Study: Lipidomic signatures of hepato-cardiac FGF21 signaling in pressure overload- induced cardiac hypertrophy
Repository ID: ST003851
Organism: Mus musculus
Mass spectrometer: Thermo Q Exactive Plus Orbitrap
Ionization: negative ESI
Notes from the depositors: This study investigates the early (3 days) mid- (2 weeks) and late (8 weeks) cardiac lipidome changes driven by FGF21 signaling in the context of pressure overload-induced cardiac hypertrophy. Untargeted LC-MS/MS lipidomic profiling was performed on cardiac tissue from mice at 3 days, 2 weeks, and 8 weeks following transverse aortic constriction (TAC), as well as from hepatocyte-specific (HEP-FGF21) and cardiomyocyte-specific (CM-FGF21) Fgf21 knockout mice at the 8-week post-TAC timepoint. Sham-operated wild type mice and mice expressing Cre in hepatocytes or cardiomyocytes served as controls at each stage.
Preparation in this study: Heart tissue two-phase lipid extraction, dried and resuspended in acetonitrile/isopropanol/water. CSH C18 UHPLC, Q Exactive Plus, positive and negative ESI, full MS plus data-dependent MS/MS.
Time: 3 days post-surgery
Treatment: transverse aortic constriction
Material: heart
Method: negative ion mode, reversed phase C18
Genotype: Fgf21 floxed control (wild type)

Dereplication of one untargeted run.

{"id": 1225, "parentMz": 762.5083, "charge": "1-", "rtSeconds": 395, "collisionEnergy": 40, "mz": [762.5137, 327.2317, 303.2324, 301.2155, 283.2439, 281.2492, 279.2321, 255.2328, 140.0106, 78.9574], "intensity": [5850, 7695, 4514, 2515, 1691, 2067, 2189, 10000, 2544, 4102], "label": ["C43H73NO8P- (precursor)", "C22H31O2-", "C20H31O2-", "", "", "C18H33O2-", "C18H31O2-", "C16H31O2-", "C6H4O4-•", ""]}
Call: Level 3: PE 16:0_22:6 | C43H74NO8P | [M-H]-. Double-bond positions are not determined.

{"id": 1239, "parentMz": 744.4984, "charge": "1-", "rtSeconds": 400, "collisionEnergy": 40, "mz": [744.4973, 436.2844, 418.2707, 389.0493, 327.2358, 325.2182, 281.2274, 238.9389, 78.9575, 59.0121], "intensity": [8223, 3962, 1718, 1593, 4509, 9429, 10000, 1698, 7876, 1691], "label": ["C43H71NO7P- (precursor)", "C28H38NO3-", "", "", "", "", "C21H29-", "", "", ""]}
Call: [M-H]- of PE O-38:8, C43H72NO7P.

{"id": 1250, "parentMz": 885.5516, "charge": "1-", "rtSeconds": 403, "collisionEnergy": 40, "mz": [885.5516, 778.8054, 596.5760, 581.3083, 303.2318, 283.2635, 241.0127, 152.9950, 96.9682, 78.9574], "intensity": [10000, 659, 857, 860, 1555, 3792, 2571, 1254, 777, 5415], "label": ["C47H82O13P- (precursor)", "", "", "C27H50O11P-", "C20H31O2-", "C18H35O2-", "", "C3H6O5P-", "", ""]}
Call: Level 3: PI 18:0_20:4 | C47H83O13P | [M-H]-.

{"id": 1266, "parentMz": 850.5611, "charge": "1-", "rtSeconds": 408, "collisionEnergy": 40, "mz": [790.5419, 480.3099, 327.2333, 283.2434, 255.2332, 224.0700, 168.0425, 78.9575, 59.0123], "intensity": [9341, 1768, 10000, 2205, 7715, 466, 726, 2507, 548], "label": ["", "C23H47NO7P-", "C22H31O2-", "C21H31-", "C16H31O2-", "C7H15NO5P-", "C4H11NO4P-", "", ""]}
Call: phosphatidylcholine; PC 16:0_22:6; C46H80NO8P; [M+HCOO]-. Chain lengths come from the fragments; sn-positions and double-bond positions are open.

{"id": 1275, "parentMz": 770.5134, "charge": "1-", "rtSeconds": 411, "collisionEnergy": 40, "mz": [770.5142, 460.2823, 327.2332, 325.2208, 283.2435, 281.2264, 248.9813, 78.9575, 71.0295], "intensity": [2130, 2983, 10000, 1755, 3530, 2876, 1182, 3403, 1179], "label": ["C45H73NO7P- (precursor)", "C23H43NO6P-", "C22H31O2-", "", "C21H31-", "C21H29-", "", "", ""]}
Call: Likely formula C45H74NO7P ([M-H]-, ion C45H73NO7P-). Class: Glycerophospholipids.

{"id": 1279, "parentMz": 861.5502, "charge": "1-", "rtSeconds": 411, "collisionEnergy": 40, "mz": [861.5535, 775.1452, 579.2958, 496.4166, 309.2807, 281.2487, 241.0126, 152.9958, 101.1050, 78.9575], "intensity": [10000, 654, 672, 657, 928, 7417, 2151, 1448, 629, 6162], "label": ["C45H82O13P- (precursor)", "", "", "", "", "C18H33O2-", "C6H10O8P-", "C3H6O5P-", "", ""]}
Call: Level 3: PI 18:1_18:1 | C45H83O13P | [M-H]-.

{"id": 1282, "parentMz": 788.5245, "charge": "1-", "rtSeconds": 413, "collisionEnergy": 40, "mz": [788.5270, 476.2817, 329.2487, 327.2325, 285.2601, 281.2482, 279.2332, 160.9908, 140.0106, 78.9574], "intensity": [1971, 1166, 10000, 1464, 1182, 884, 5366, 832, 1158, 1932], "label": ["C45H75NO8P- (precursor)", "", "C22H33O2-", "C22H31O2-", "", "C18H33O2-", "C18H31O2-", "", "C6H4O4-•", ""]}
Call: phosphatidylethanolamine; PE 18:2_22:5; C45H76NO8P; [M-H]-.

{"id": 1283, "parentMz": 802.5616, "charge": "1-", "rtSeconds": 413, "collisionEnergy": 40, "mz": [760.3774, 742.5404, 653.8152, 436.3778, 281.2486, 279.2330, 255.2321, 253.2178, 227.0303, 78.9573], "intensity": [718, 4207, 706, 666, 10000, 1387, 1129, 4419, 746, 1492], "label": ["", "C41H77NO8P- (C2H4O2 lost)", "", "", "C18H33O2-", "C18H31O2-", "C16H31O2-", "C16H29O2-", "", ""]}
Call: PC 16:1_18:1, C42H80NO8P, [M+HCOO]-; phosphatidylcholine by its class-specific fragments. Chain lengths come from the fragments; sn-positions and double-bond positions are open.
